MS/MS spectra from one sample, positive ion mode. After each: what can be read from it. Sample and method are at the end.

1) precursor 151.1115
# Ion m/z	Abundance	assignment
55.055	0.02	C4H7+ (loss of C6H8O)
59.049	0.03	C3H7O+ (loss of C7H8)
67.054	0.06	C5H7+ (loss of C5H8O)
71.049	0.05	C4H7O+ (loss of C6H8)
79.054	0.08	C6H7+ (loss of C4H8O)
81.033	0.08	C5H5O+ (loss of C5H10)
81.070	0.11	C6H9+ (loss of C4H6O)
91.054	0.42	C7H7+ (loss of C3H8O)
93.070	0.16	C7H9+ (loss of C3H6O)
95.049	0.21	C6H7O+ (loss of C4H8)
95.085	0.10	C7H11+ (loss of C3H4O)
100.024	0.02
105.070	0.18	C8H9+ (loss of C2H6O)
109.065	0.24	C7H9O+ (loss of C3H6)
110.071	0.02
117.070	0.07	C9H9+ (loss of CH6O)
119.085	0.40	C9H11+ (loss of CH4O)
123.044	0.05
123.080	0.21	C8H11O+ (loss of C2H4)
128.019	0.06
133.064	0.07
151.111	1.00	C10H15O+ (precursor)
Best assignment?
Ion formula C10H15O+; adduct and structure open. Confidence 1.00. Retention time: 3.7 min.

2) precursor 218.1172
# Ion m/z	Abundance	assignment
130.065	0.11	C9H8N+ (loss of C4H8O2)
158.096	0.04	C11H12N+ (loss of C2H4O2)
200.107	1.00	C13H14NO+ (loss of H2O)
201.110	0.07
218.117	0.24	C13H16NO2+ (precursor)
Annotation?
C13H16NO2+; most likely C13H15NO2 as [M+H]+. No structure assigned. Confidence 0.98. Retention time: 3.8 min.
Structure candidates for C13H15NO2 [M+H]+, most likely first: 4-(1H-indol-3-yl)-3-methylbutanoic acid, CC(CC(=O)O)Cc1c[nH]c2ccccc12: 0.15 | 1-hydroxy-1-(1H-indol-3-yl)-3-methylbutan-2-one, CC(C)C(=O)C(O)c1c[nH]c2ccccc12: 0.11 | something else: 0.74

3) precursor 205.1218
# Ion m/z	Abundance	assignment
79.054	0.10	C6H7+ (loss of C7H10O2)
81.033	0.08	C5H5O+ (loss of C8H12O)
81.070	0.20	C6H9+ (loss of C7H8O2)
84.960	0.24
91.054	0.25	C7H7+ (loss of C6H10O2)
105.069	0.12	C8H9+ (loss of C5H8O2)
107.049	0.09	C7H7O+ (loss of C6H10O)
107.085	0.10	C8H11+ (loss of C5H6O2)
109.064	0.25	C7H9O+ (loss of C6H8O)
117.070	0.26	C9H9+ (loss of C4H8O2)
121.065	0.10	C8H9O+ (loss of C5H8O)
131.085	0.42	C10H11+ (loss of C3H6O2)
133.065	0.11	C9H9O+ (loss of C4H8O)
133.101	0.10	C10H13+ (loss of C3H4O2)
135.080	0.08	C9H11O+ (loss of C4H6O)
145.065	0.30	C10H9O+ (loss of C3H8O)
145.101	0.52	C11H13+ (loss of C2H4O2)
159.080	0.20	C11H11O+ (loss of C2H6O)
159.117	0.24	C12H15+ (loss of CH2O2)
161.096	0.10	C11H13O+ (loss of C2H4O)
187.111	0.18	C13H15O+ (loss of H2O)
205.122	1.00	C13H17O2+ (precursor)
Identity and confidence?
Ion formula C13H17O2+; adduct and structure open. Confidence 1.00. Retention time: 3.8 min.

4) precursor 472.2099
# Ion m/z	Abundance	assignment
67.054	0.08	C5H7+
76.022	0.47	C2H6NS+
77.006	0.14	C2H5OS+
81.070	0.08	C6H9+
91.054	0.10	C7H7+
95.085	0.14	C7H11+
105.070	0.19	C8H9+
107.085	0.11	C8H11+
116.016	0.10	C4H6NOS+
119.085	0.17	C9H11+
130.050	0.11	C5H8NO3+
144.011	0.10	C5H6NO2S+
147.117	0.50	C11H15+
162.022	0.40	C5H8NO3S+
165.127	0.08	C11H17O+
179.048	0.52
197.100	0.11	C11H17OS+
222.131	0.09	C13H20NS+
233.059	0.13
240.142	0.18	C13H22NOS+
325.157	1.00	C16H25N2O3S+ (loss of C5H9NO4)
397.180	0.14	C19H29N2O5S+ (loss of C2H5NO2)
Annotation?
C21H34N3O7S+; most likely C21H33N3O7S as [M+H]+. No structure assigned. Confidence 0.92. Retention time: 3.8 min.

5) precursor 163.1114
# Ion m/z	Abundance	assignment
67.054	0.17	C5H7+ (loss of C6H8O)
69.070	0.26	C5H9+ (loss of C6H6O)
79.054	1.00	C6H7+ (loss of C5H8O)
81.070	0.09	C6H9+ (loss of C5H6O)
91.054	0.16	C7H7+ (loss of C4H8O)
93.033	0.05	C6H5O+ (loss of C5H10)
93.070	0.57	C7H9+ (loss of C4H6O)
95.049	0.05	C6H7O+ (loss of C5H8)
105.070	0.09	C8H9+ (loss of C3H6O)
107.049	0.29	C7H7O+ (loss of C4H8)
107.085	0.29	C8H11+ (loss of C3H4O)
113.964	0.12
116.966	0.09
117.070	0.25	C9H9+ (loss of C2H6O)
121.064	0.14	C8H9O+ (loss of C3H6)
135.080	0.22	C9H11O+ (loss of C2H4)
139.981	0.18
140.029	0.16
145.101	0.13	C11H13+ (loss of H2O)
163.111	0.72	C11H15O+ (precursor)
Identity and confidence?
Ion formula C11H15O+; adduct and structure open. Confidence 0.99. Retention time: 3.8 min.

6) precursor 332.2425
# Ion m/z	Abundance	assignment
60.081	0.11	C3H10N+
81.070	0.05	C6H9+
85.028	1.00	C4H5O2+
137.046	0.07
145.049	0.06	C6H9O4+ (loss of C11H25NO)
153.127	0.06	C10H17O+ (loss of C7H17NO4)
332.243	0.55	C17H34NO5+ (precursor)
Identity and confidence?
[M+H]+ of CAR 10:0;O, C17H33NO5 (rule-based lipid annotation). Retention time: 3.9 min.

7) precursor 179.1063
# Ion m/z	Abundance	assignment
56.965	0.30
57.034	0.67	C3H5O+ (loss of C8H10O)
67.055	0.11	C5H7+ (loss of C6H8O2)
79.054	0.14	C6H7+ (loss of C5H8O2)
81.033	0.48	C5H5O+ (loss of C6H10O)
81.070	0.11	C6H9+ (loss of C5H6O2)
91.054	0.49	C7H7+ (loss of C4H8O2)
95.049	0.31	C6H7O+ (loss of C5H8O)
105.070	0.42	C8H9+ (loss of C3H6O2)
107.049	0.12	C7H7O+ (loss of C4H8O)
109.065	0.15	C7H9O+ (loss of C4H6O)
119.049	0.42	C8H7O+ (loss of C3H8O)
119.085	0.52	C9H11+ (loss of C2H4O2)
123.080	0.16	C8H11O+ (loss of C3H4O)
133.065	0.31	C9H9O+ (loss of C2H6O)
133.101	0.44	C10H13+ (loss of CH2O2)
137.059	0.14	C8H9O2+ (loss of C3H6)
137.096	0.41	C9H13O+ (loss of C2H2O)
155.974	0.30
161.096	0.50	C11H13O+ (loss of H2O)
174.985	0.35
179.106	1.00	C11H15O2+ (precursor)
What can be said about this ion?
C11H15O2+; most likely C11H14O2 as [M+H]+. No structure assigned. Confidence 0.84. Retention time: 3.9 min.
Structure candidates for C11H14O2 [M+H]+, most likely first: 1-phenylethyl propionate, CCC(=O)OC(C)c1ccccc1: 0.28 | 12-oxatricyclo[7.2.1.01,6]dodec-10-en-7-one, O=C1CC2C=CC3(CCCCC13)O2: 0.16 | CCC(=O)C=CC=CC=CC(C)=O (in silico): 0.03 | something else: 0.53

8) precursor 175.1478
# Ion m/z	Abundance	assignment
69.070	0.06	C5H9+ (loss of C8H10)
81.070	0.11	C6H9+ (loss of C7H10)
91.054	0.07	C7H7+ (loss of C6H12)
93.070	0.05	C7H9+ (loss of C6H10)
95.085	0.07	C7H11+ (loss of C6H8)
105.070	0.16	C8H9+ (loss of C5H10)
107.085	0.05	C8H11+ (loss of C5H8)
117.069	0.03	C9H9+ (loss of C4H10)
119.085	0.40	C9H11+ (loss of C4H8)
129.070	0.05
131.085	0.04	C10H11+ (loss of C3H8)
133.064	0.04
133.101	0.52	C10H13+ (loss of C3H6)
147.080	0.04
147.117	0.14	C11H15+ (loss of C2H4)
157.101	0.03
175.148	1.00	C13H19+ (precursor)
What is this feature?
Ion formula C13H19+; adduct and structure open. Confidence 1.00. Retention time: 4.1 min.
Structure candidates for C13H20O [M+H-H2O]+, most likely first: 2,5,5-trimethyl-1,3,6,7-tetrahydronaphthalen-2-ol, CC1(O)CC=C2C(=CCCC2(C)C)C1: 0.12 | CC1=CC2=CC(O)CC(C)(C)C2CC1 (in silico): 0.03 | something else: 0.85

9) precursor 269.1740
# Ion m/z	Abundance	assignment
57.034	0.27	C3H5O+
67.054	0.75	C5H7+
69.070	0.27	C5H9+
79.054	0.34	C6H7+ (loss of C9H18O4)
81.070	1.00	C6H9+ (loss of C9H16O4)
83.085	0.25	C6H11+ (loss of C9H14O4)
91.054	0.18	C7H7+ (loss of C8H18O4)
93.070	0.83	C7H9+ (loss of C8H16O4)
95.085	0.24	C7H11+ (loss of C8H14O4)
97.065	0.20	C6H9O+ (loss of C9H16O3)
107.085	0.48	C8H11+ (loss of C7H14O4)
111.080	0.13	C7H11O+ (loss of C8H14O3)
117.070	0.22	C9H9+ (loss of C6H16O4)
121.101	0.25	C9H13+ (loss of C6H12O4)
131.085	0.16	C10H11+ (loss of C5H14O4)
133.101	0.19	C10H13+ (loss of C5H12O4)
135.117	0.22	C10H15+ (loss of C5H10O4)
149.132	0.70	C11H17+ (loss of C4H8O4)
159.117	0.32	C12H15+ (loss of C3H10O4)
177.127	0.16	C12H17O+ (loss of C3H8O3)
195.138	0.17	C12H19O2+ (loss of C3H6O2)
269.175	0.68	C15H25O4+ (precursor)
Identity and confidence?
Ion formula C15H25O4+; adduct and structure open. Confidence 1.00. Retention time: 4.1 min.

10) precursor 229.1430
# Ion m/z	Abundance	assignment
57.034	0.12	C3H5O+ (loss of C9H16O3)
59.049	0.05	C3H7O+ (loss of C9H14O3)
67.054	0.62	C5H7+ (loss of C7H14O4)
71.049	0.04	C4H7O+ (loss of C8H14O3)
81.070	0.07	C6H9+ (loss of C6H12O4)
83.086	0.06	C6H11+ (loss of C6H10O4)
91.054	0.06	C7H7+ (loss of C5H14O4)
95.085	0.06	C7H11+ (loss of C5H10O4)
109.101	1.00	C8H13+ (loss of C4H8O4)
119.085	0.07	C9H11+ (loss of C3H10O4)
137.096	0.06	C9H13O+ (loss of C3H8O3)
155.106	0.13	C9H15O2+ (loss of C3H6O2)
173.117	0.28	C9H17O3+ (loss of C3H4O)
229.143	0.37	C12H21O4+ (precursor)
What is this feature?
C12H21O4+; most likely C12H20O4 as [M+H]+. No structure assigned. Confidence 0.96. Retention time: 4.1 min.

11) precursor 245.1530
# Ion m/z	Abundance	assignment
57.034	0.06	C3H5O+ (loss of C13H16O)
67.054	0.08	C5H7+ (loss of C11H14O2)
81.070	0.06	C6H9+ (loss of C10H12O2)
91.054	0.07	C7H7+ (loss of C9H14O2)
105.070	0.07	C8H9+ (loss of C8H12O2)
117.070	0.20	C9H9+ (loss of C7H12O2)
125.096	0.08	C8H13O+ (loss of C8H8O)
129.069	0.19	C10H9+ (loss of C6H12O2)
131.086	0.10	C10H11+ (loss of C6H10O2)
143.086	0.18	C11H11+ (loss of C5H10O2)
145.101	0.08	C11H13+ (loss of C5H8O2)
149.060	0.08	C9H9O2+ (loss of C7H12)
157.101	0.21	C12H13+ (loss of C4H8O2)
171.117	0.09	C13H15+ (loss of C3H6O2)
173.132	0.23	C13H17+ (loss of C3H4O2)
183.117	0.08	C14H15+ (loss of C2H6O2)
185.096	0.07	C13H13O+ (loss of C3H8O)
185.132	0.23	C14H17+ (loss of C2H4O2)
199.148	0.24	C15H19+ (loss of CH2O2)
201.127	0.39	C14H17O+ (loss of C2H4O)
227.143	0.19	C16H19O+ (loss of H2O)
245.154	1.00	C16H21O2+ (precursor)
Best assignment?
Ion formula C16H21O2+; adduct and structure open. Confidence 1.00. Retention time: 4.2 min.

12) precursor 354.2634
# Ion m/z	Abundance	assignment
55.055	0.05	C4H7+
67.055	0.15	C5H7+
69.070	0.05	C5H9+
71.086	0.05	C5H11+
79.054	0.12	C6H7+
81.070	0.07	C6H9+
83.086	0.07	C6H11+
91.054	0.05	C7H7+
93.070	0.07	C7H9+
95.085	0.07	C7H11+
107.049	0.05	C7H7O+
107.085	0.07	C8H11+
109.065	0.05	C7H9O+
121.101	0.05	C9H13+
135.117	0.13	C10H15+
150.135	0.05
276.232	0.22	C18H30NO+ (loss of C2H6O3)
277.216	0.19	C18H29O2+ (loss of C2H7NO2)
294.241	1.00	C18H32NO2+ (loss of C2H4O2)
295.247	0.06
336.252	0.13	C20H34NO3+ (loss of H2O)
354.265	0.45	C20H36NO4+ (precursor)
Which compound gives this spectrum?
Ion formula C20H36NO4+; adduct and structure open. Confidence 1.00. Retention time: 4.2 min.

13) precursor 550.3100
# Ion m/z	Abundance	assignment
86.096	0.19	C5H12N+
104.107	0.74	C5H14NO+
125.000	0.06	C2H6O4P+
184.073	1.00	C5H15NO4P+
550.313	0.06	C26H49NO9P+ (precursor)
Which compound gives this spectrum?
Ion formula C26H49NO9P+; adduct and structure open. Class: Glycerophospholipids. Confidence 0.93. Retention time: 4.2 min.

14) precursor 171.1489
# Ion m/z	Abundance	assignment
55.055	0.05	C4H7+ (loss of C5H12N2O)
72.045	0.69	C3H6NO+ (loss of C6H13N)
83.085	0.17	C6H11+ (loss of C3H8N2O)
88.953	0.05
89.071	0.97	C3H9N2O+ (loss of C6H10)
89.940	0.13
125.961	0.04
128.062	0.12
128.986	0.04
129.069	0.23
130.966	0.19
143.085	0.29
148.018	0.06
148.977	0.39
156.093	0.05
171.149	1.00	C9H19N2O+ (precursor)
What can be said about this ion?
C9H19N2O+; most likely C9H18N2O as [M+H]+. No structure assigned. Confidence 0.94. Retention time: 4.2 min.
Structure candidates for C9H18N2O [M+H]+, most likely first: 3-Cyclohexyl-1,1-dimethylurea, CN(C)C(=O)NC1CCCCC1: 0.45 | something else: 0.55

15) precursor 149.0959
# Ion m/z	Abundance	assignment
55.018	0.10	C3H3O+ (loss of C7H10)
55.055	0.21	C4H7+ (loss of C6H6O)
67.054	0.05	C5H7+ (loss of C5H6O)
79.054	0.80	C6H7+ (loss of C4H6O)
81.034	0.05	C5H5O+ (loss of C5H8)
81.070	0.12	C6H9+ (loss of C4H4O)
91.054	0.22	C7H7+ (loss of C3H6O)
93.070	0.54	C7H9+ (loss of C3H4O)
103.054	0.05	C8H7+ (loss of C2H6O)
105.070	0.13	C8H9+ (loss of C2H4O)
107.049	1.00	C7H7O+ (loss of C3H6)
107.085	0.28	C8H11+ (loss of C2H2O)
121.028	0.05
121.065	0.20	C8H9O+ (loss of C2H4)
121.101	0.24	C9H13+ (loss of CO)
122.019	0.09
131.085	0.22	C10H11+ (loss of H2O)
149.096	0.99	C10H13O+ (precursor)
Identity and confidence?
Ion formula C10H13O+; adduct and structure open. Confidence 1.00. Retention time: 4.3 min.

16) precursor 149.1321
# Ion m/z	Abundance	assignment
55.018	0.02
55.055	0.03	C4H7+ (loss of C7H10)
67.054	0.16	C5H7+ (loss of C6H10)
69.070	0.08	C5H9+ (loss of C6H8)
79.054	0.22	C6H7+ (loss of C5H10)
81.070	0.42	C6H9+ (loss of C5H8)
83.086	0.04	C6H11+ (loss of C5H6)
91.054	0.07	C7H7+ (loss of C4H10)
93.070	0.48	C7H9+ (loss of C4H8)
94.073	0.02
95.085	0.05	C7H11+ (loss of C4H6)
105.070	0.04	C8H9+ (loss of C3H8)
107.049	0.10
107.085	0.41	C8H11+ (loss of C3H6)
121.065	0.04
121.101	0.22	C9H13+ (loss of C2H4)
131.085	0.04
149.132	1.00	C11H17+ (precursor)
Annotation?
Ion formula C11H17+; adduct and structure open. Confidence 1.00. Retention time: 4.4 min.

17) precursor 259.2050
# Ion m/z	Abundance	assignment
81.070	0.13	C6H9+ (loss of C12H18O)
91.054	0.08	C7H7+ (loss of C11H20O)
95.085	0.13	C7H11+ (loss of C11H16O)
99.080	0.16	C6H11O+ (loss of C12H16)
105.070	0.21	C8H9+ (loss of C10H18O)
117.070	0.13	C9H9+ (loss of C9H18O)
119.086	0.14	C9H11+ (loss of C9H16O)
129.070	0.16	C10H9+ (loss of C8H18O)
131.085	0.15	C10H11+ (loss of C8H16O)
133.101	0.14	C10H13+ (loss of C8H14O)
143.085	0.22	C11H11+ (loss of C7H16O)
145.101	0.21	C11H13+ (loss of C7H14O)
147.117	0.32	C11H15+ (loss of C7H12O)
157.101	0.13	C12H13+ (loss of C6H14O)
159.117	0.17	C12H15+ (loss of C6H12O)
161.132	0.31	C12H17+ (loss of C6H10O)
171.117	0.20	C13H15+ (loss of C5H12O)
173.132	0.29	C13H17+ (loss of C5H10O)
185.132	0.31	C14H17+ (loss of C4H10O)
199.148	0.15	C15H19+ (loss of C3H8O)
241.195	0.31	C18H25+ (loss of H2O)
259.205	1.00	C18H27O+ (precursor)
Identity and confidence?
Ion formula C18H27O+; adduct and structure open. Confidence 1.00. Retention time: 4.4 min.

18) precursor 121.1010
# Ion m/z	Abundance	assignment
53.039	0.10	C4H5+ (loss of C5H8)
55.055	0.10	C4H7+ (loss of C5H6)
67.054	0.13	C5H7+ (loss of C4H6)
79.054	0.59	C6H7+ (loss of C3H6)
91.054	0.28	C7H7+ (loss of C2H6)
92.057	0.09
93.070	1.00	C7H9+ (loss of C2H4)
97.008	0.21
103.054	0.14
105.070	0.21	C8H9+ (loss of CH4)
116.966	0.07
121.101	0.76	C9H13+ (precursor)
Best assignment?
Ion formula C9H13+; adduct and structure open. Confidence 1.00. Retention time: 4.4 min.

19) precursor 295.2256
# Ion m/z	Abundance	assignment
67.054	0.42	C5H7+
69.070	0.26	C5H9+
79.054	0.22	C6H7+
81.070	0.48	C6H9+
83.086	0.21	C6H11+
93.070	0.42	C7H9+
95.085	0.48	C7H11+
97.101	0.20	C7H13+ (loss of C11H18O3)
107.085	0.27	C8H11+ (loss of C10H20O3)
109.101	0.31	C8H13+ (loss of C10H18O3)
111.080	0.41	C7H11O+ (loss of C11H20O2)
119.085	0.21	C9H11+ (loss of C9H20O3)
121.101	0.32	C9H13+ (loss of C9H18O3)
123.080	0.28	C8H11O+ (loss of C10H20O2)
133.101	0.22	C10H13+ (loss of C8H18O3)
135.116	0.25	C10H15+ (loss of C8H16O3)
137.096	0.32	C9H13O+ (loss of C9H18O2)
147.117	0.22	C11H15+ (loss of C7H16O3)
151.111	0.27	C10H15O+ (loss of C8H16O2)
249.221	0.20	C17H29O+ (loss of CH2O2)
277.215	1.00	C18H29O2+ (loss of H2O)
295.226	0.85	C18H31O3+ (precursor)
Identity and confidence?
Ion formula C18H31O3+; adduct and structure open. Confidence 1.00. Retention time: 4.4 min.

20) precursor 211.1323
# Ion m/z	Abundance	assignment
55.055	0.19	C4H7+ (loss of C8H12O3)
67.054	0.20	C5H7+ (loss of C7H12O3)
79.054	0.26	C6H7+ (loss of C6H12O3)
81.034	1.00	C5H5O+ (loss of C7H14O2)
81.070	0.33	C6H9+ (loss of C6H10O3)
83.049	0.41	C5H7O+ (loss of C7H12O2)
83.086	0.48	C6H11+ (loss of C6H8O3)
91.054	0.24	C7H7+ (loss of C5H12O3)
93.070	0.17	C7H9+ (loss of C5H10O3)
95.049	0.36	C6H7O+ (loss of C6H12O2)
95.085	0.14	C7H11+ (loss of C5H8O3)
97.101	0.16	C7H13+ (loss of C5H6O3)
105.070	0.24	C8H9+ (loss of C4H10O3)
111.080	0.14	C7H11O+ (loss of C5H8O2)
119.085	0.24	C9H11+ (loss of C3H8O3)
129.069	0.15	C10H9+ (loss of C2H10O3)
133.101	0.14	C10H13+ (loss of C2H6O3)
147.116	0.22	C11H15+ (loss of CH2O2 + H2O)
157.101	0.23	C12H13+ (loss of 3 H2O)
175.112	0.20	C12H15O+ (loss of 2 H2O)
193.122	0.50	C12H17O2+ (loss of H2O)
211.132	0.19	C12H19O3+ (precursor)
Identity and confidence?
Ion formula C12H19O3+; adduct and structure open. Confidence 1.00. Retention time: 4.4 min.

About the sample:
Sample origin: Mus musculus
MS platform: Q Exactive
Preparation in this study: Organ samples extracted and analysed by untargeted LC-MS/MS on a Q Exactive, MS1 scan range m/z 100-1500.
Run details: sex: female
Study: ABX 3D Mouse Plates 22-28
Repository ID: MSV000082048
